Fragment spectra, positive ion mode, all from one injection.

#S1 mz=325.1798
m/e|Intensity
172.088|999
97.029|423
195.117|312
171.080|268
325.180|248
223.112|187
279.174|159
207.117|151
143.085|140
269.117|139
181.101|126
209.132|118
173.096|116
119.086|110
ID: Composition C21H25O3+; not identified further. RT = 517 s.
Assigned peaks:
- 97.029 C5H5O2+
- 119.086 C9H11+
- 143.085 C11H11+ (C10H14O3 lost)
- 171.080 C12H11O+ (C9H14O2 lost)
- 172.088 C12H12O+•
- 173.096 C12H13O+ (C9H12O2 lost)
- 181.101 C14H13+ (C7H12O3 lost)
- 195.117 C15H15+ (C6H10O3 lost)
- 207.117 C16H15+ (C5H10O3 lost)
- 209.132 C16H17+ (C5H8O3 lost)
- 223.112 C16H15O+ (C5H10O2 lost)
- 269.117 C17H17O3+ (C4H8 lost)
- 279.174 C20H23O+ (CH2O2 lost)
- 325.180 C21H25O3+ (precursor)

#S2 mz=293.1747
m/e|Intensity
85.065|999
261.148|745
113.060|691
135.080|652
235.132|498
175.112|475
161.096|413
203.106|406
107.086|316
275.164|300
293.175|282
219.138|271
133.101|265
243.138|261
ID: Composition C17H25O4+; not identified further. RT = 520 s.
Assigned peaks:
- 85.065 C5H9O+
- 107.086 C8H11+ (C9H14O4 lost)
- 113.060 C6H9O2+ (C11H16O2 lost)
- 161.096 C11H13O+ (C6H12O3 lost)
- 175.112 C12H15O+ (C5H10O3 lost)
- 203.106 C13H15O2+ (C4H10O2 lost)
- 219.138 C14H19O2+ (C3H6O2 lost)
- 235.132 C14H19O3+ (C3H6O lost)
- 243.138 C16H19O2+ (CH6O2 lost)
- 261.148 C16H21O3+ (CH4O lost)
- 275.164 C17H23O3+ (H2O lost)
- 293.175 C17H25O4+ (precursor)

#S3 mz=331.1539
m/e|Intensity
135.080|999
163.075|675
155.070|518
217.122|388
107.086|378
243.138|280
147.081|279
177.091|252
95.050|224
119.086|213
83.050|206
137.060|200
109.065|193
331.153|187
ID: Composition C19H23O5+; not identified further. RT = 521 s.
Assigned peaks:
- 83.050 C5H7O+
- 95.050 C6H7O+
- 107.086 C8H11+
- 109.065 C7H9O+
- 119.086 C9H11+
- 137.060 C8H9O2+ (C11H14O3 lost)
- 147.081 C10H11O+ (C9H12O4 lost)
- 155.070 C8H11O3+ (C11H12O2 lost)
- 163.075 C10H11O2+ (C9H12O3 lost)
- 177.091 C11H13O2+ (C8H10O3 lost)
- 217.122 C14H17O2+ (C5H6O3 lost)
- 243.138 C16H19O2+ (C3H4O3 lost)
- 331.153 C19H23O5+ (precursor)

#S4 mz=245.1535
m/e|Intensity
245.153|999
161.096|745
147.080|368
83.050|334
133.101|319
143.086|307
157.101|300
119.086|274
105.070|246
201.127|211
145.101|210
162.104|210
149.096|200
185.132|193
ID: Composition C16H21O2+; not identified further. RT = 522 s.
Assigned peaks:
- 83.050 C5H7O+ (C11H14O lost)
- 105.070 C8H9+ (C8H12O2 lost)
- 119.086 C9H11+ (C7H10O2 lost)
- 143.086 C11H11+ (C5H10O2 lost)
- 147.080 C10H11O+ (C6H10O lost)
- 157.101 C12H13+ (C4H8O2 lost)
- 161.096 C11H13O+ (C5H8O lost)
- 162.104 C11H14O+•
- 185.132 C14H17+ (C2H4O2 lost)
- 201.127 C14H17O+ (C2H4O lost)
- 245.153 C16H21O2+ (precursor)

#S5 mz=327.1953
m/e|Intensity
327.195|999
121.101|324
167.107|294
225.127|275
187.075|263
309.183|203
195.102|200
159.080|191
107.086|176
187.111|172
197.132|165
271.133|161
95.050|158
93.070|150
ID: Composition C21H27O3+; not identified further. RT = 522 s.
Assigned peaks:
- 93.070 C7H9+
- 95.050 C6H7O+
- 107.086 C8H11+
- 159.080 C11H11O+ (C10H16O2 lost)
- 167.107 C10H15O2+ (C11H12O lost)
- 187.075 C12H11O2+ (C9H16O lost)
- 187.111 C13H15O+ (C8H12O2 lost)
- 195.102 C11H15O3+ (C10H12 lost)
- 197.132 C15H17+ (C6H10O3 lost)
- 225.127 C16H17O+ (C5H10O2 lost)
- 271.133 C17H19O3+ (C4H8 lost)
- 327.195 C21H27O3+ (precursor)

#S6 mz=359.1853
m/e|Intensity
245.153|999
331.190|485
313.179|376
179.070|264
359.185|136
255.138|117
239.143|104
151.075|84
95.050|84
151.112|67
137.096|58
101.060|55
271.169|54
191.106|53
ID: Composition C21H27O5+; not identified further. RT = 524 s.
Assigned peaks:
- 95.050 C6H7O+
- 101.060 C5H9O2+
- 137.096 C9H13O+
- 151.075 C9H11O2+
- 151.112 C10H15O+
- 179.070 C10H11O3+ (C11H16O2 lost)
- 191.106 C12H15O2+ (C9H12O3 lost)
- 239.143 C17H19O+ (C4H8O4 lost)
- 245.153 C16H21O2+ (C5H6O3 lost)
- 255.138 C17H19O2+ (C4H8O3 lost)
- 271.169 C18H23O2+ (C3H4O3 lost)
- 313.179 C20H25O3+ (CH2O2 lost)
- 331.190 C20H27O4+ (CO lost)
- 359.185 C21H27O5+ (precursor)

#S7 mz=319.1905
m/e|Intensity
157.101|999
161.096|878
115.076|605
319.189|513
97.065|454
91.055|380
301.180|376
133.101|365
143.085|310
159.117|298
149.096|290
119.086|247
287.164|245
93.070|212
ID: Composition C19H27O4+; not identified further. RT = 526 s.
Assigned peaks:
- 91.055 C7H7+
- 93.070 C7H9+
- 97.065 C6H9O+
- 115.076 C6H11O2+
- 119.086 C9H11+
- 143.085 C11H11+ (C8H16O4 lost)
- 157.101 C12H13+ (C7H14O4 lost)
- 159.117 C12H15+ (C7H12O4 lost)
- 161.096 C11H13O+ (C8H14O3 lost)
- 287.164 C18H23O3+ (CH4O lost)
- 301.180 C19H25O3+ (H2O lost)
- 319.189 C19H27O4+ (precursor)

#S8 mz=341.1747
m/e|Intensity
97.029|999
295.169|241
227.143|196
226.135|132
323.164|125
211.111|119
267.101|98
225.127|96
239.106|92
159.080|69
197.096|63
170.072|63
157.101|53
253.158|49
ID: Composition C21H25O4+; not identified further. RT = 527 s.
Assigned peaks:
- 97.029 C5H5O2+
- 157.101 C12H13+ (C9H12O4 lost)
- 159.080 C11H11O+ (C10H14O3 lost)
- 197.096 C14H13O+ (C7H12O3 lost)
- 211.111 C15H15O+ (C6H10O3 lost)
- 225.127 C16H17O+ (C5H8O3 lost)
- 226.135 C16H18O+•
- 227.143 C16H19O+ (C5H6O3 lost)
- 239.106 C16H15O2+ (C5H10O2 lost)
- 253.158 C18H21O+ (C3H4O3 lost)
- 267.101 C17H15O3+ (C4H10O lost)
- 295.169 C20H23O2+ (CH2O2 lost)
- 323.164 C21H23O3+ (H2O lost)

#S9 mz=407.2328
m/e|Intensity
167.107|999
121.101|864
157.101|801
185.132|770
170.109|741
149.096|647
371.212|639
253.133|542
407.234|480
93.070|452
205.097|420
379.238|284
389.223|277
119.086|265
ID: Formula only (level 4): C25H30N2O3, [M+H]+. RT = 527 s.
Assigned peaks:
- 93.070 C7H9+
- 119.086 C9H11+
- 157.101 C12H13+
- 167.107 C10H15O2+
- 170.109 C13H14+•
- 185.132 C14H17+
- 205.097 C11H13N2O2+
- 253.133 C16H17N2O+ (C9H14O2 lost)
- 371.212 C25H27N2O+ (2 H2O lost)
- 379.238 C24H31N2O2+ (CO lost)
- 389.223 C25H29N2O2+ (H2O lost)
- 407.234 C25H31N2O3+ (precursor)

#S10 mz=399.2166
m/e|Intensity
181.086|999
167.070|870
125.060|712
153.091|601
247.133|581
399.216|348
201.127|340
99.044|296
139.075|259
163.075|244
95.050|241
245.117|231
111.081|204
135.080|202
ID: Composition C24H31O5+; not identified further. RT = 527 s.
Assigned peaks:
- 95.050 C6H7O+
- 99.044 C5H7O2+
- 111.081 C7H11O+
- 125.060 C7H9O2+
- 139.075 C8H11O2+
- 153.091 C9H13O2+
- 163.075 C10H11O2+
- 167.070 C9H11O3+
- 181.086 C10H13O3+
- 201.127 C14H17O+ (C10H14O4 lost)
- 245.117 C15H17O3+ (C9H14O2 lost)
- 247.133 C15H19O3+ (C9H12O2 lost)
- 399.216 C24H31O5+ (precursor)

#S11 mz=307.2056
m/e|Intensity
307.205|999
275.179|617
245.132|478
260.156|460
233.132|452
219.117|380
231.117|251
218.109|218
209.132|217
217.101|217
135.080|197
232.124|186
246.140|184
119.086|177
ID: Tentative composition C22H27O+. RT = 528 s.
Assigned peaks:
- 119.086 C9H11+ (C13H16O lost)
- 209.132 C16H17+ (C6H10O lost)
- 218.109 C17H14+•
- 219.117 C17H15+ (C5H12O lost)
- 232.124 C18H16+•
- 233.132 C18H17+ (C4H10O lost)
- 245.132 C19H17+ (C3H10O lost)
- 246.140 C19H18+•
- 260.156 C20H20+•
- 275.179 C21H23+ (CH4O lost)
- 307.205 C22H27O+ (precursor)

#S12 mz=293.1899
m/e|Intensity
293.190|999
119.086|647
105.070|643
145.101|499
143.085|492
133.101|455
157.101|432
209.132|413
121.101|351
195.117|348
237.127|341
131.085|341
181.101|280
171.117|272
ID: Tentative composition C21H25O+. RT = 528 s.
Assigned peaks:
- 105.070 C8H9+ (C13H16O lost)
- 119.086 C9H11+ (C12H14O lost)
- 131.085 C10H11+ (C11H14O lost)
- 143.085 C11H11+ (C10H14O lost)
- 157.101 C12H13+ (C9H12O lost)
- 171.117 C13H15+ (C8H10O lost)
- 181.101 C14H13+ (C7H12O lost)
- 195.117 C15H15+ (C6H10O lost)
- 209.132 C16H17+ (C5H8O lost)
- 237.127 C17H17O+ (C4H8 lost)
- 293.190 C21H25O+ (precursor)

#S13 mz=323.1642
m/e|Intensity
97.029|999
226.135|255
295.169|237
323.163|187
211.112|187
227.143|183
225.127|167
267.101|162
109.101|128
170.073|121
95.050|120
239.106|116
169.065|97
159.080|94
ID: Tentative composition C21H23O3+. RT = 529 s.
Assigned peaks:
- 95.050 C6H7O+
- 97.029 C5H5O2+
- 109.101 C8H13+
- 159.080 C11H11O+ (C10H12O2 lost)
- 169.065 C12H9O+ (C9H14O2 lost)
- 170.073 C12H10O+•
- 211.112 C15H15O+ (C6H8O2 lost)
- 225.127 C16H17O+ (C5H6O2 lost)
- 226.135 C16H18O+•
- 227.143 C16H19O+ (C5H4O2 lost)
- 239.106 C16H15O2+ (C5H8O lost)
- 267.101 C17H15O3+ (C4H8 lost)
- 295.169 C20H23O2+ (CO lost)
- 323.163 C21H23O3+ (precursor)

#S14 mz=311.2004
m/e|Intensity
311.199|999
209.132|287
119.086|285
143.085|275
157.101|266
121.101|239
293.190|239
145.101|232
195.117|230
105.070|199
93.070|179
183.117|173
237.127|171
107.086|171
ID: Composition C21H27O2+; not identified further. RT = 529 s.
Assigned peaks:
- 93.070 C7H9+
- 105.070 C8H9+
- 107.086 C8H11+
- 119.086 C9H11+ (C12H16O2 lost)
- 143.085 C11H11+ (C10H16O2 lost)
- 157.101 C12H13+ (C9H14O2 lost)
- 183.117 C14H15+ (C7H12O2 lost)
- 195.117 C15H15+ (C6H12O2 lost)
- 209.132 C16H17+ (C5H10O2 lost)
- 237.127 C17H17O+ (C4H10O lost)
- 293.190 C21H25O+ (H2O lost)
- 311.199 C21H27O2+ (precursor)

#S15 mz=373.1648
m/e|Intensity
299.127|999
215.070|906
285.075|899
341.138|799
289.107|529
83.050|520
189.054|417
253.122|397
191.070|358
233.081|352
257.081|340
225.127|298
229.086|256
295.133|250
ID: Composition C21H25O6+; not identified further. RT = 530 s.
Assigned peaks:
- 83.050 C5H7O+
- 189.054 C11H9O3+ (C10H16O3 lost)
- 191.070 C11H11O3+ (C10H14O3 lost)
- 215.070 C13H11O3+ (C8H14O3 lost)
- 225.127 C16H17O+ (C5H8O5 lost)
- 229.086 C14H13O3+ (C7H12O3 lost)
- 233.081 C13H13O4+ (C8H12O2 lost)
- 253.122 C17H17O2+ (C4H8O4 lost)
- 257.081 C15H13O4+ (C6H12O2 lost)
- 285.075 C16H13O5+ (C5H12O lost)
- 289.107 C16H17O5+ (C5H8O lost)
- 295.133 C19H19O3+ (C2H6O3 lost)
- 299.127 C18H19O4+ (C3H6O2 lost)
- 341.138 C20H21O5+ (CH4O lost)

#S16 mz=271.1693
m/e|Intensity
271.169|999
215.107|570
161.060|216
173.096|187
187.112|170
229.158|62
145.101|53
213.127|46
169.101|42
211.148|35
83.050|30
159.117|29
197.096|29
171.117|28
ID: Composition C18H23O2+; not identified further. RT = 531 s.
Assigned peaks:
- 83.050 C5H7O+ (C13H16O lost)
- 159.117 C12H15+ (C6H8O2 lost)
- 161.060 C10H9O2+ (C8H14 lost)
- 169.101 C13H13+ (C5H10O2 lost)
- 171.117 C13H15+ (C5H8O2 lost)
- 173.096 C12H13O+ (C6H10O lost)
- 187.112 C13H15O+ (C5H8O lost)
- 197.096 C14H13O+ (C4H10O lost)
- 211.148 C16H19+ (C2H4O2 lost)
- 213.127 C15H17O+ (C3H6O lost)
- 215.107 C14H15O2+ (C4H8 lost)
- 229.158 C16H21O+ (C2H2O lost)
- 271.169 C18H23O2+ (precursor)

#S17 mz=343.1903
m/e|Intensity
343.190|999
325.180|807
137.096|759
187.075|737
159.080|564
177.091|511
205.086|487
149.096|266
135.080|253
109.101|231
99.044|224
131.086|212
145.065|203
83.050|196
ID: Composition C21H27O4+; not identified further. RT = 533 s.
Assigned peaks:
- 83.050 C5H7O+
- 99.044 C5H7O2+
- 109.101 C8H13+
- 131.086 C10H11+
- 137.096 C9H13O+
- 145.065 C10H9O+ (C11H18O3 lost)
- 159.080 C11H11O+ (C10H16O3 lost)
- 177.091 C11H13O2+ (C10H14O2 lost)
- 187.075 C12H11O2+ (C9H16O2 lost)
- 205.086 C12H13O3+ (C9H14O lost)
- 325.180 C21H25O3+ (H2O lost)
- 343.190 C21H27O4+ (precursor)

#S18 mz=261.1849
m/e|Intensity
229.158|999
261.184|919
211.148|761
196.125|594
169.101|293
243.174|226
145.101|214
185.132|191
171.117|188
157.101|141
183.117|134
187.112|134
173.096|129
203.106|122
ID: Composition C17H25O2+; not identified further. RT = 534 s.
Assigned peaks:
- 157.101 C12H13+ (C5H12O2 lost)
- 171.117 C13H15+ (C4H10O2 lost)
- 173.096 C12H13O+ (C5H12O lost)
- 183.117 C14H15+ (C3H10O2 lost)
- 185.132 C14H17+ (C3H8O2 lost)
- 187.112 C13H15O+ (C4H10O lost)
- 196.125 C15H16+•
- 203.106 C13H15O2+ (C4H10 lost)
- 211.148 C16H19+ (CH6O2 lost)
- 229.158 C16H21O+ (CH4O lost)
- 243.174 C17H23O+ (H2O lost)
- 261.184 C17H25O2+ (precursor)

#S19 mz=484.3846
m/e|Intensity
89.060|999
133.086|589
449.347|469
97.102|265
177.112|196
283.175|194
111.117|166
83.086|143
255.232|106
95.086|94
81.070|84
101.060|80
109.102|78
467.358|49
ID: C24H54NO8+; most likely C24H50O8 as [M+NH4]+. No structure assigned. RT = 534 s.
Candidates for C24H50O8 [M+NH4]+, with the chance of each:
- CCCCCCCCCCC(O)COCCOCCOCCOCCOCCOCCO, p=0.48
- OCCCCCCCCCCCCOCCOCCOCCOCCOCCOCCO, p=0.04
- none of these, p=0.48
Assigned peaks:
- 81.070 C6H9+
- 83.086 C6H11+
- 89.060 C4H9O2+
- 95.086 C7H11+
- 97.102 C7H13+
- 101.060 C5H9O2+
- 109.102 C8H13+
- 111.117 C8H15+
- 177.112 C8H17O4+
- 255.232 C16H31O2+
- 283.175 C12H27O7+
- 449.347 C24H49O7+ (H2O + NH3 lost)
- 467.358 C24H51O8+ (NH3 lost)

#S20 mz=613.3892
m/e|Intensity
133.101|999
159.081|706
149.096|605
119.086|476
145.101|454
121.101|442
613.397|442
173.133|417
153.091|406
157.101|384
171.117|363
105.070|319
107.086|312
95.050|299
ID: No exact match. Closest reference: Astaxanthin, CC(C=CC=C(C)C=CC1C(C)C(=O)C(=O)CC1(C)C)=CC=CC=C(C)C=CC=C(C)C=CC1C(C)C(=O)C(=O)CC1(C)C ([M+H]+ 597.3938), shifted by +15.9949 (+O). Ion C40H53O5+, neutral C40H52O5. The scaffold is a hypothesis. RT = 535 s.
Assigned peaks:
- 95.050 C6H7O+
- 105.070 C8H9+
- 107.086 C8H11+
- 119.086 C9H11+
- 153.091 C9H13O2+
- 157.101 C12H13+
- 159.081 C11H11O+
- 171.117 C13H15+
- 173.133 C13H17+

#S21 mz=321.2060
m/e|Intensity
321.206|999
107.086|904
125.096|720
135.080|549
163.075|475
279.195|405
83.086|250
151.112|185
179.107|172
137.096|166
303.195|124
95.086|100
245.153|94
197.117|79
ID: C19H29O4+; most likely C19H28O4 as [M+H]+. No structure assigned. RT = 535 s.
Assigned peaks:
- 83.086 C6H11+
- 95.086 C7H11+
- 107.086 C8H11+
- 125.096 C8H13O+ (C11H16O3 lost)
- 137.096 C9H13O+ (C10H16O3 lost)
- 151.112 C10H15O+ (C9H14O3 lost)
- 163.075 C10H11O2+ (C9H18O2 lost)
- 179.107 C11H15O2+ (C8H14O2 lost)
- 197.117 C11H17O3+ (C8H12O lost)
- 245.153 C16H21O2+ (C3H8O2 lost)
- 279.195 C17H27O3+ (C2H2O lost)
- 321.206 C19H29O4+ (precursor)

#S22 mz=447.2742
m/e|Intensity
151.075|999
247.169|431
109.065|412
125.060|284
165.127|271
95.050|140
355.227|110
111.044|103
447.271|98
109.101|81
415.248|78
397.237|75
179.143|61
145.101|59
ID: Composition C26H39O6+; not identified further. RT = 536 s.
Assigned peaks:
- 95.050 C6H7O+
- 109.065 C7H9O+
- 109.101 C8H13+
- 111.044 C6H7O2+
- 125.060 C7H9O2+
- 151.075 C9H11O2+
- 165.127 C11H17O+
- 179.143 C12H19O+
- 247.169 C16H23O2+
- 355.227 C23H31O3+ (C3H8O3 lost)
- 397.237 C25H33O4+ (CH6O2 lost)
- 415.248 C25H35O5+ (CH4O lost)
- 447.271 C26H39O6+ (precursor)

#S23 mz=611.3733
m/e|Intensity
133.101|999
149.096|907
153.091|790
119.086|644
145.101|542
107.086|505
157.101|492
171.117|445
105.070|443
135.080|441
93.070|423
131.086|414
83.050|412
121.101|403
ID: Composition C40H51O5+; not identified further. Another ion of the same compound would help confirm this. RT = 539 s.
Assigned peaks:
- 83.050 C5H7O+
- 93.070 C7H9+
- 105.070 C8H9+
- 107.086 C8H11+
- 119.086 C9H11+
- 131.086 C10H11+
- 153.091 C9H13O2+
- 157.101 C12H13+
- 171.117 C13H15+

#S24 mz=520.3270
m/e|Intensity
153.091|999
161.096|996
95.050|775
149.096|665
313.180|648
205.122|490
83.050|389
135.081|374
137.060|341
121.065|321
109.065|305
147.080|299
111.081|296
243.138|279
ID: C29H46NO7+; most likely C29H42O7 as [M+NH4]+. No structure assigned. RT = 540 s.
Candidates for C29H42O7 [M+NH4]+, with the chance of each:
- 3beta-Methoxy-2,3-dihydrowithaferin A, COC1CC(=O)C2(C)C3CCC4(C)C(C(C)C5CC(C)=C(CO)C(=O)O5)CCC4C3CC3OC32C1O, p=0.10
- Spirofungin A, CC(C=CC(O)C(C)C=CC(=O)O)=CCC1OC2(CCC(C)C(C=CC(C)=CC(=O)O)O2)CCC1C, p=0.06
- none of these, p=0.84
Assigned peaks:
- 83.050 C5H7O+
- 95.050 C6H7O+
- 109.065 C7H9O+
- 111.081 C7H11O+
- 121.065 C8H9O+
- 137.060 C8H9O2+
- 147.080 C10H11O+
- 153.091 C9H13O2+
- 161.096 C11H13O+
- 205.122 C13H17O2+
- 243.138 C16H19O2+
- 313.180 C20H25O3+

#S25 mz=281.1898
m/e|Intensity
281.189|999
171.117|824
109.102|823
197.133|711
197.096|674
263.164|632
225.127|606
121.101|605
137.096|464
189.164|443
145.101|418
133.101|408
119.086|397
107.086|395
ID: Composition C20H25O+; not identified further. RT = 540 s.
Assigned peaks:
- 107.086 C8H11+ (C12H14O lost)
- 109.102 C8H13+ (C12H12O lost)
- 119.086 C9H11+ (C11H14O lost)
- 137.096 C9H13O+ (C11H12 lost)
- 171.117 C13H15+ (C7H10O lost)
- 189.164 C14H21+ (C6H4O lost)
- 197.096 C14H13O+ (C6H12 lost)
- 197.133 C15H17+ (C5H8O lost)
- 225.127 C16H17O+ (C4H8 lost)
- 281.189 C20H25O+ (precursor)

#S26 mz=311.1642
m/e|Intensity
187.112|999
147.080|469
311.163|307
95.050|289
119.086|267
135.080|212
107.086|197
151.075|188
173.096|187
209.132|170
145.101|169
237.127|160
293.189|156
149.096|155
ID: Composition C20H23O3+; not identified further. RT = 542 s.
Assigned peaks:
- 95.050 C6H7O+
- 107.086 C8H11+
- 119.086 C9H11+ (C11H12O3 lost)
- 147.080 C10H11O+ (C10H12O2 lost)
- 151.075 C9H11O2+ (C11H12O lost)
- 173.096 C12H13O+ (C8H10O2 lost)
- 187.112 C13H15O+ (C7H8O2 lost)
- 209.132 C16H17+ (C4H6O3 lost)
- 237.127 C17H17O+ (C3H6O2 lost)
- 311.163 C20H23O3+ (precursor)

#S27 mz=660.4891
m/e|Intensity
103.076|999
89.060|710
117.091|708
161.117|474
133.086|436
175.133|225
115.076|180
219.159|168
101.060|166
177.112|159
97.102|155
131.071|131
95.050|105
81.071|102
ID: C32H70NO12+; most likely C32H66O12 as [M+NH4]+. No structure assigned. RT = 543 s.
Assigned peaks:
- 81.071 C6H9+
- 89.060 C4H9O2+
- 95.050 C6H7O+
- 97.102 C7H13+
- 101.060 C5H9O2+
- 103.076 C5H11O2+
- 115.076 C6H11O2+
- 117.091 C6H13O2+
- 131.071 C6H11O3+
- 161.117 C8H17O3+
- 175.133 C9H19O3+
- 177.112 C8H17O4+
- 219.159 C11H23O4+

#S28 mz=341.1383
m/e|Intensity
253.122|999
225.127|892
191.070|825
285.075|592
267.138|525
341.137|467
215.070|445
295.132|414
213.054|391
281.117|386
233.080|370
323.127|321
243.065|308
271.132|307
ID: Composition C20H21O5+; not identified further. RT = 544 s.
Assigned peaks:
- 191.070 C11H11O3+ (C9H10O2 lost)
- 213.054 C13H9O3+ (C7H12O2 lost)
- 215.070 C13H11O3+ (C7H10O2 lost)
- 225.127 C16H17O+ (C4H4O4 lost)
- 233.080 C13H13O4+ (C7H8O lost)
- 243.065 C14H11O4+ (C6H10O lost)
- 253.122 C17H17O2+ (C3H4O3 lost)
- 267.138 C18H19O2+ (C2H2O3 lost)
- 271.132 C17H19O3+ (C3H2O2 lost)
- 281.117 C18H17O3+ (C2H4O2 lost)
- 285.075 C16H13O5+ (C4H8 lost)
- 295.132 C19H19O3+ (CH2O2 lost)
- 323.127 C20H19O4+ (H2O lost)
- 341.137 C20H21O5+ (precursor)

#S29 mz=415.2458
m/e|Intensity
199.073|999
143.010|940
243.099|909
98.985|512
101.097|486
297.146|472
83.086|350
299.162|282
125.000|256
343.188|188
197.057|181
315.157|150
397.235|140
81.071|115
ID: [M+H]+ of C18H39O8P; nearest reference C(COCCOP(=O)(OCCOCCCC)OCCOCCCC)C(C)O, or a close isomer. RT = 544 s.
Assigned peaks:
- 81.071 C6H9+
- 83.086 C6H11+
- 98.985 H4O4P+
- 101.097 C6H13O+
- 125.000 C2H6O4P+
- 143.010 C2H8O5P+
- 197.057 C6H14O5P+
- 199.073 C6H16O5P+
- 243.099 C8H20O6P+ (C10H20O2 lost)
- 297.146 C12H26O6P+ (C6H14O2 lost)
- 299.162 C12H28O6P+ (C6H12O2 lost)
- 315.157 C12H28O7P+ (C6H12O lost)
- 343.188 C14H32O7P+ (C4H8O lost)
- 397.235 C18H38O7P+ (H2O lost)

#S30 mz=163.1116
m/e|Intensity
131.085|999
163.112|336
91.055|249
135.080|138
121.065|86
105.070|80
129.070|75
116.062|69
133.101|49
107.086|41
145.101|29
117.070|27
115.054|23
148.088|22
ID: Composition C11H15O+; not identified further. RT = 546 s.
Assigned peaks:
- 91.055 C7H7+ (C4H8O lost)
- 105.070 C8H9+ (C3H6O lost)
- 107.086 C8H11+ (C3H4O lost)
- 121.065 C8H9O+ (C3H6 lost)
- 129.070 C10H9+ (CH6O lost)
- 131.085 C10H11+ (CH4O lost)
- 163.112 C11H15O+ (precursor)

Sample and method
Organism listed for the study: Bacillariophyta
Instrument: Q Exactive
Preparation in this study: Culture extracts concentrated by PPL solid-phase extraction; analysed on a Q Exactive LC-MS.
Run details: extract: PPL solid-phase extraction
Study: Non-targeted metabolomics of diatom culture extracts
MassIVE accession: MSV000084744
